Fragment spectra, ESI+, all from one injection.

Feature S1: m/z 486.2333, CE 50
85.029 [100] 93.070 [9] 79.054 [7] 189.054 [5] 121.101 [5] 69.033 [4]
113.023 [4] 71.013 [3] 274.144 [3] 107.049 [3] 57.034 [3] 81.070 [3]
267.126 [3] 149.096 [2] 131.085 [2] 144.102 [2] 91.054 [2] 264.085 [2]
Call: Peaks explained: 93.070 C7H9+, 85.029 C4H5O2+, 79.054 C6H7+. Composition C23H36NO10+; not identified further.

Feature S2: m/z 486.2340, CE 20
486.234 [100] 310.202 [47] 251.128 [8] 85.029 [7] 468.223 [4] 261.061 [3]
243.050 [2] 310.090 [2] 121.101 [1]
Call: Fragments: 468.223 C23H34NO9+, 310.202 C17H28NO4+, 251.128 C14H19O4+, 85.029 C4H5O2+. Composition C23H36NO10+; not identified further.

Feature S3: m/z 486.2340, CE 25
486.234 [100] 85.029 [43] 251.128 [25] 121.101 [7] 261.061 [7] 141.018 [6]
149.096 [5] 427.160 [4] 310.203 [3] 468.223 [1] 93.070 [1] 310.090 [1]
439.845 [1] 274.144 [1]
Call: Fragment formulas: 261.061 C10H13O8+, 251.128 C14H19O4+, 149.096 C10H13O+, 141.018 C6H5O4+, 121.101 C9H13+, 85.029 C4H5O2+. Best ion formula, uncertain: C23H36NO10+.

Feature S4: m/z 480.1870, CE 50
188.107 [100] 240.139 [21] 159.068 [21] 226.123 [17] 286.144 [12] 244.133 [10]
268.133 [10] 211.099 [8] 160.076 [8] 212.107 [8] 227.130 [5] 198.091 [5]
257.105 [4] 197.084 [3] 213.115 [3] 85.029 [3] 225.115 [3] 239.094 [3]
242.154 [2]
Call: Main product ions: 240.139 C16H18NO+, 226.123 C15H16NO+, 188.107 C12H14NO+. Composition C23H30NO10+; not identified further. Likely class: Indoles and derivatives.

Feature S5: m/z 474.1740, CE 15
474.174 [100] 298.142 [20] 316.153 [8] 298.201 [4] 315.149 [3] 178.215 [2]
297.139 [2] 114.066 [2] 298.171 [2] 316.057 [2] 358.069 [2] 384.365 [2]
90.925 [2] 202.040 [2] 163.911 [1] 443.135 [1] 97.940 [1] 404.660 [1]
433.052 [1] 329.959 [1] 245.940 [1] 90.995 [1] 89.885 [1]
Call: Composition C22H29NNaO9+; not identified further. This ion alone may not settle the call.

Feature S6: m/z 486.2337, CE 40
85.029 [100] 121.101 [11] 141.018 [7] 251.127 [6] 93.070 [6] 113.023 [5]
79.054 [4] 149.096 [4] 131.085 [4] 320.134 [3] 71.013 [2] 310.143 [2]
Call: Assigned ions: 251.127 C14H19O4+, 141.018 C6H5O4+, 121.101 C9H13+, 85.029 C4H5O2+. Composition C23H36NO10+; not identified further.

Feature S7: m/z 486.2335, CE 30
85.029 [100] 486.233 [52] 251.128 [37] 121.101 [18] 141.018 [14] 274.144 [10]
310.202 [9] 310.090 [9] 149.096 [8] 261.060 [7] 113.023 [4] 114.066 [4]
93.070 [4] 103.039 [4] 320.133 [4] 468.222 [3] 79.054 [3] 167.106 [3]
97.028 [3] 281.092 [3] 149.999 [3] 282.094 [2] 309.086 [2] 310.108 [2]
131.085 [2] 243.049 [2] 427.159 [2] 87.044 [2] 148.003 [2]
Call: Fragment formulas: 251.128 C14H19O4+, 141.018 C6H5O4+, 121.101 C9H13+, 85.029 C4H5O2+. Composition C23H36NO10+; not identified further.

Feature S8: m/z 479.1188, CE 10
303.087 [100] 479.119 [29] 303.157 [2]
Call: Composition C22H23O12+; not identified further.

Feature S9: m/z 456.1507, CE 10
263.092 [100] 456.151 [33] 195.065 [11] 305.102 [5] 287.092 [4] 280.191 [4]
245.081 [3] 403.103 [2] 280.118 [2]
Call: Fragment formulas: 263.092 C14H15O5+, 195.065 C10H11O4+. Likely formula C20H22O11 ([M+NH4]+, ion C20H26NO11+). Likely class: Organooxygen compounds.

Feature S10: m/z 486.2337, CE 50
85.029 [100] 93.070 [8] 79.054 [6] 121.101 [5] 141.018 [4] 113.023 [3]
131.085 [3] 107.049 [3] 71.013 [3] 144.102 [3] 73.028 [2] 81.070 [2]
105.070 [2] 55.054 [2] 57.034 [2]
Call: Assigned ions: 93.070 C7H9+, 85.029 C4H5O2+. Composition C23H36NO10+; not identified further.

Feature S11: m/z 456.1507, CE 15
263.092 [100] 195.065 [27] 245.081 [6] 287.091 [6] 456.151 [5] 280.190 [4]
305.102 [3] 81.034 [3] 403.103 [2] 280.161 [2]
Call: Likely formula C20H22O11 ([M+NH4]+, ion C20H26NO11+).

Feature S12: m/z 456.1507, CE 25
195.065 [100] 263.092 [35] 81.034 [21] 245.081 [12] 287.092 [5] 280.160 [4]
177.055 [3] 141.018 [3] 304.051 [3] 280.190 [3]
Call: Fragment formulas: 263.092 C14H15O5+, 245.081 C14H13O4+, 195.065 C10H11O4+, 81.034 C5H5O+. Likely formula C20H22O11 ([M+NH4]+, ion C20H26NO11+).

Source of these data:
Study organism: Homo sapiens
Data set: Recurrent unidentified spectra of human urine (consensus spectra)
